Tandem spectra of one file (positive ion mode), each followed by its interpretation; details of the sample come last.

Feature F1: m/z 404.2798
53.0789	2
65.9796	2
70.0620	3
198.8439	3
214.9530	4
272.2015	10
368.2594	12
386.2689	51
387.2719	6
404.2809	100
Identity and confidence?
Ion C24H38NO4+, likely [M+H]+ of C24H37NO4; structure open. Observed at 4.6 min.
Fragment ions: 404.2809 C24H38NO4+ precursor; 386.2689 C24H36NO3+; 368.2594 C24H34NO2+; 272.2015 C18H26NO+

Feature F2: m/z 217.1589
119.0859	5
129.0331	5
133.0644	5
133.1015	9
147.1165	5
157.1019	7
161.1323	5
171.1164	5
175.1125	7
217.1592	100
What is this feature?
Composition C15H21O+; not identified further. Observed at 4.6 min.
Candidates for C15H22O2 [M+H-H2O]+, with the chance of each: Sclerosporin, CC1=CC2C(CC1)C(C(=O)O)=CCC2C(C)C (0.28); CC1CCC2C(C(=O)O)=CC3CC(C)(C)CC132 (0.05); not listed (0.67)
Fragment ions: 217.1592 C15H21O+ precursor; 175.1125 C12H15O+; 171.1164 C13H15+; 161.1323 C12H17+; 157.1019 C12H13+; 147.1165 C11H15+; 133.1015 C10H13+; 133.0644 C9H9O+; 119.0859 C9H11+

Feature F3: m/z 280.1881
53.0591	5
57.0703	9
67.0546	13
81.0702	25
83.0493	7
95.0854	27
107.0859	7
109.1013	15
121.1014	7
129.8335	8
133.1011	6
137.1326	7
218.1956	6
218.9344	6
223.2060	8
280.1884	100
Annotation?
Ion C14H27NNaO3+, likely [M+Na]+ of C14H27NO3; structure open. Likely class: Fatty Acyls. Another ion of the same compound would help confirm this. Observed at 5.1 min.
Fragment ions: 280.1884 C14H27NNaO3+ precursor; 137.1326 C10H17+; 133.1011 C10H13+; 121.1014 C9H13+; 109.1013 C8H13+; 107.0859 C8H11+; 95.0854 C7H11+; 83.0493 C5H7O+; 81.0702 C6H9+; 67.0546 C5H7+; 57.0703 C4H9+

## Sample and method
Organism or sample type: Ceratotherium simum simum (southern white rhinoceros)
Acquired on: Q Exactive
Sample metadata: latitude and longitude as deposited: 32.88 N, 117.23 W; method: C18 reverse phase, positive ESI, Q Exactive; extract: methanol-water (1:1); material: feces; health: healthy; setting: zoo; sex: female
Dataset: SD Zoo - Rhino fecal samples 2019
